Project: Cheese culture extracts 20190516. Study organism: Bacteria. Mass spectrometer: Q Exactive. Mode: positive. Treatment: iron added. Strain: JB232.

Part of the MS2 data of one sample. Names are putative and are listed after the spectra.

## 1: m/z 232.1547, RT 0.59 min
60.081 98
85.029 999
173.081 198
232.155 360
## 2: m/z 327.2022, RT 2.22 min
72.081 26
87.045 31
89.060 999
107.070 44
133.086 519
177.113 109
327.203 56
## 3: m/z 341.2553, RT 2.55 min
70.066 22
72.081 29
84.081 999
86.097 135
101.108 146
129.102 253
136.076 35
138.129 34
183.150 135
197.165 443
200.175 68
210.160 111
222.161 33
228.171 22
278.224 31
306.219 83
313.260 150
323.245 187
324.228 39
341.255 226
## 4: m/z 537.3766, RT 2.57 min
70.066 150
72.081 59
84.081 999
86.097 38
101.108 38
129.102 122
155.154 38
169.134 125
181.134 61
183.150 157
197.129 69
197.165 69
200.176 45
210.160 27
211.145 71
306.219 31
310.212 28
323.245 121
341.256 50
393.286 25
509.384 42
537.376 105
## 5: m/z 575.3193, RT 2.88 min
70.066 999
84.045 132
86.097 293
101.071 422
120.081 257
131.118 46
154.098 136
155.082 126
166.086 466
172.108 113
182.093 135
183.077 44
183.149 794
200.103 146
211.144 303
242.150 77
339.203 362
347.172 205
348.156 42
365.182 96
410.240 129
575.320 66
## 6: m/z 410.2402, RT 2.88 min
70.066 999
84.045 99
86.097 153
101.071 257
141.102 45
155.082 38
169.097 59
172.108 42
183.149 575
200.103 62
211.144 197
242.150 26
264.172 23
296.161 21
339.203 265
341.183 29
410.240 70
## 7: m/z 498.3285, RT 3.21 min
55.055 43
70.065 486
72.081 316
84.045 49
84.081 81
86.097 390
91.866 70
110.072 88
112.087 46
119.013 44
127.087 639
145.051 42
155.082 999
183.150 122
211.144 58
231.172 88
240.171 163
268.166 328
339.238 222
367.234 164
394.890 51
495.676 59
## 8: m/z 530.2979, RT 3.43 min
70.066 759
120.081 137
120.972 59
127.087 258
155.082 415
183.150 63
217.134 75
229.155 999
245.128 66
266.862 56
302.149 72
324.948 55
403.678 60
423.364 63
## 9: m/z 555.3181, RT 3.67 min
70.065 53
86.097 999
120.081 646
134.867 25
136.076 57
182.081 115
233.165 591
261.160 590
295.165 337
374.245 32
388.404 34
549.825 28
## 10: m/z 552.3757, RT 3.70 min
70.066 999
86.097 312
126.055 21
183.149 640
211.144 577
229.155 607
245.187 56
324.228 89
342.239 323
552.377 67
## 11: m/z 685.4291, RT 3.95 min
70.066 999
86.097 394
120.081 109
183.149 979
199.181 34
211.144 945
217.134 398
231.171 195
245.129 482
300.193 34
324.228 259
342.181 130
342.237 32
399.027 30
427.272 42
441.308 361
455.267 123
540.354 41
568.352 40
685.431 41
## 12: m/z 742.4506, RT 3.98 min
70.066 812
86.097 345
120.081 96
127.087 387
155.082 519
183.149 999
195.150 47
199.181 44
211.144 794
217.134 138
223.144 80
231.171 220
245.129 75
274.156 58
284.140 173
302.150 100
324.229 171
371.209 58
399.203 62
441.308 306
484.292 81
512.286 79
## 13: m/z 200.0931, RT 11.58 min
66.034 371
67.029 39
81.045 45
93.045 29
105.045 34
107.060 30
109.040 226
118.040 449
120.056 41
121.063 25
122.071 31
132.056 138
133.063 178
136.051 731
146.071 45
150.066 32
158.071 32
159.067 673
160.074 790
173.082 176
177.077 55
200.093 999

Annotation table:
1 (232.1547): Ion formula C11H22NO4+; adduct and structure open.
Fragment ions: 60.081 C3H10N+; 85.029 C4H5O2+; 173.081 C8H13O4+; 232.155 C11H22NO4+ (precursor)
2 (327.2022): Best structure, with high confidence: heptaethylene glycol, OCCOCCOCCOCCOCCOCCOCCO (C14H30O8, [M+H]+). Class: Organooxygen compounds. Estimated probability 0.98.
Ranked candidates for C14H30O8 [M+H]+: 0.98 heptaethylene glycol, OCCOCCOCCOCCOCCOCCOCCO; 0.02 none of these
Fragment ions: 89.060 C4H9O2+ from *CCOCCO; 107.070 C4H11O3+ from *OCCOCCO; 133.086 C6H13O3+ from *CCOCCOCCO; 177.113 C8H17O4+ from *CCOCCOCCOCCO; 327.203 C14H31O8+ (precursor)
3 (341.2553): Ion formula C17H33N4O3+; adduct and structure open. Estimated probability 0.99.
Fragment ions: 84.081 C5H10N+; 86.097 C5H12N+; 101.108 C5H13N2+; 129.102 C6H13N2O+; 183.150 C10H19N2O+; 197.165 C11H21N2O+; 200.175 C10H22N3O+; 210.160 C11H20N3O+; 306.219 C17H28N3O2+; 313.260 C16H33N4O2+; 323.245 C17H31N4O2+; 341.255 C17H33N4O3+ (precursor)
4 (537.3766): Likely formula C27H48N6O5 ([M+H]+, ion C27H49N6O5+). Class: Carboxylic acids and derivatives. Estimated probability 0.99.
Fragment ions: 70.066 C4H8N+; 72.081 C4H10N+; 84.081 C5H10N+; 129.102 C6H13N2O+; 169.134 C9H17N2O+; 181.134 C10H17N2O+; 183.150 C10H19N2O+; 197.129 C10H17N2O2+; 197.165 C11H21N2O+; 200.176 C10H22N3O+; 211.145 C11H19N2O2+; 323.245 C17H31N4O2+; 537.376 C27H49N6O5+ (precursor)
5 (575.3193): Likely formula C28H42N6O7 ([M+H]+, ion C28H43N6O7+).
Ranked candidates for C28H42N6O7 [M+H]+: 0.19 CCC(C)C(NC(=O)C1CCCN1)C(=O)NC(CCC(N)=O)C(=O)NC(C)C(=O)NC(Cc1ccccc1)C(=O)O (in silico); 0.81 none of these
Fragment ions: 70.066 C4H8N+; 84.045 C4H6NO+; 86.097 C5H12N+; 101.071 C4H9N2O+; 120.081 C8H10N+; 131.118 C6H15N2O+; 154.098 C7H12N3O+; 155.082 C7H11N2O2+; 166.086 C9H12NO2+; 172.108 C7H14N3O2+; 182.093 C8H12N3O2+; 183.077 C8H11N2O3+; 183.149 C10H19N2O+; 200.103 C8H14N3O3+; 211.144 C11H19N2O2+; 242.150 C11H20N3O3+; 339.203 C16H27N4O4+; 347.172 C17H23N4O4+; 348.156 C17H22N3O5+; 365.182 C17H25N4O5+; 410.240 C19H32N5O5+; 575.320 C28H43N6O7+ (precursor)
6 (410.2402): Likely formula C19H31N5O5 ([M+H]+, ion C19H32N5O5+). Estimated probability 0.95.
Ranked candidates for C19H31N5O5 [M+H]+: 0.14 CC(C)CC1NC(=O)C2CCCN2C(=O)C(C)NC(=O)C(CCC(N)=O)NC1=O (in silico); 0.86 none of these
Fragment ions: 70.066 C4H8N+; 84.045 C4H6NO+; 86.097 C5H12N+; 101.071 C4H9N2O+; 141.102 C7H13N2O+; 169.097 C8H13N2O2+; 172.108 C7H14N3O2+; 183.149 C10H19N2O+; 200.103 C8H14N3O3+; 211.144 C11H19N2O2+; 339.203 C16H27N4O4+; 410.240 C19H32N5O5+ (precursor)
7 (498.3285): Likely formula C24H43N5O6 ([M+H]+, ion C24H44N5O6+). Class: Polypeptides.
Fragment ions: 55.055 C4H7+; 70.065 C4H8N+; 72.081 C4H10N+; 84.045 C4H6NO+; 84.081 C5H10N+; 86.097 C5H12N+; 110.072 C5H8N3+; 112.087 C5H10N3+; 127.087 C6H11N2O+; 145.051 C7H5N4+; 155.082 C7H11N2O2+; 183.150 C10H19N2O+; 211.144 C11H19N2O2+; 240.171 C12H22N3O2+; 268.166 C13H22N3O3+; 339.238 C17H31N4O3+; 367.234 C18H31N4O4+
8 (530.2979): Likely formula C27H39N5O6 ([M+H]+, ion C27H40N5O6+).
Ranked candidates for C27H39N5O6 [M+H]+: 0.49 CCC(C)C(NC(=O)C1CCCN1C(=O)C(Cc1ccccc1)NC(=O)C1CCCN1C(=O)CN)C(=O)O; 0.21 CC(C)CC(NC(=O)C1CCCN1C(=O)C(Cc1ccccc1)NC(=O)C1CCCN1C(=O)CN)C(=O)O; 0.30 none of these
Fragment ions: 70.066 C4H8N+; 120.081 C8H10N+; 127.087 C6H11N2O+; 155.082 C7H11N2O2+; 183.150 C10H19N2O+; 217.134 C13H17N2O+; 229.155 C11H21N2O3+; 302.149 C16H20N3O3+
9 (555.3181): Likely formula C30H42N4O6 ([M+H]+, ion C30H43N4O6+). Estimated probability 0.98.
Ranked candidates for C30H42N4O6 [M+H]+: 0.07 CC(C)CC(NC(=O)C(N)Cc1ccccc1)C(=O)NC(CC(C)C)C(=O)NC(Cc1ccc(O)cc1)C(=O)O (in silico); 0.04 CCC(C)C(NC(=O)C(N)Cc1ccccc1)C(=O)NC(CC(C)C)C(=O)NC(Cc1ccc(O)cc1)C(=O)O (in silico); 0.89 none of these
Fragment ions: 70.065 C4H8N+; 86.097 C5H12N+; 120.081 C8H10N+; 136.076 C8H10NO+; 182.081 C9H12NO3+; 233.165 C14H21N2O+; 261.160 C15H21N2O2+; 295.165 C15H23N2O4+
10 (552.3757): Likely formula C28H49N5O6 ([M+H]+, ion C28H50N5O6+). Class: Carboxylic acids and derivatives.
Ranked candidates for C28H49N5O6 [M+H]+: 0.22 CC(C)CC(N)C(=O)N1CCCC1C(=O)NC(CC(C)C)C(=O)N1CCCC1C(=O)NC(CC(C)C)C(=O)O; 0.14 CCC(C)C(N)C(=O)N1CCCC1C(=O)NC(C(=O)N1CCCC1C(=O)NC(C(=O)O)C(C)CC)C(C)CC (in silico); 0.64 none of these
Fragment ions: 70.066 C4H8N+; 86.097 C5H12N+; 183.149 C10H19N2O+; 211.144 C11H19N2O2+; 229.155 C11H21N2O3+; 245.187 C12H25N2O3+; 324.228 C17H30N3O3+; 342.239 C17H32N3O4+; 552.377 C28H50N5O6+ (precursor)
11 (685.4291): Likely formula C36H56N6O7 ([M+H]+, ion C36H57N6O7+). Class: Polypeptides.
Fragment ions: 70.066 C4H8N+; 86.097 C5H12N+; 120.081 C8H10N+; 183.149 C10H19N2O+; 211.144 C11H19N2O2+; 217.134 C13H17N2O+; 231.171 C11H23N2O3+; 245.129 C14H17N2O2+; 324.228 C17H30N3O3+; 342.181 C19H24N3O3+; 441.308 C22H41N4O5+; 455.267 C25H35N4O4+; 540.354 C30H46N5O4+; 685.431 C36H57N6O7+ (precursor)
12 (742.4506): Likely formula C38H59N7O8 ([M+H]+, ion C38H60N7O8+). Class: Polypeptides.
Ranked candidates for C38H59N7O8 [M+H]+: 0.48 CCC(C)C(NC(=O)C(NC(=O)C1CCCN1C(=O)C(Cc1ccccc1)NC(=O)C1CCCN1C(=O)CN)C(C)CC)C(=O)NC(C(=O)O)C(C)C; 0.12 CCC(C)C(NC(=O)C1CCCN1C(=O)C(Cc1ccccc1)NC(=O)C1CCCN1C(=O)CN)C(=O)NC(CC(C)C)C(=O)NC(C(=O)O)C(C)C; 0.40 none of these
Fragment ions: 70.066 C4H8N+; 86.097 C5H12N+; 120.081 C8H10N+; 127.087 C6H11N2O+; 155.082 C7H11N2O2+; 183.149 C10H19N2O+; 195.150 C11H19N2O+; 199.181 C11H23N2O+; 211.144 C11H19N2O2+; 217.134 C13H17N2O+; 223.144 C12H19N2O2+; 231.171 C11H23N2O3+; 245.129 C14H17N2O2+; 274.156 C15H20N3O2+; 284.140 C16H18N3O2+; 302.150 C16H20N3O3+; 324.229 C17H30N3O3+; 371.209 C20H27N4O3+; 441.308 C22H41N4O5+; 512.286 C27H38N5O5+
13 (200.0931): Ion formula C10H10N5+; adduct and structure open. Estimated probability 0.93.
Fragment ions: 66.034 C4H4N+; 67.029 C3H3N2+; 81.045 C4H5N2+; 105.045 C6H5N2+; 118.040 C6H4N3+; 120.056 C6H6N3+; 132.056 C7H6N3+; 133.063 C7H7N3+•; 146.071 C8H8N3+; 158.071 C9H8N3+; 159.067 C8H7N4+; 160.074 C8H8N4+•; 173.082 C9H9N4+; 200.093 C10H10N5+ (precursor)
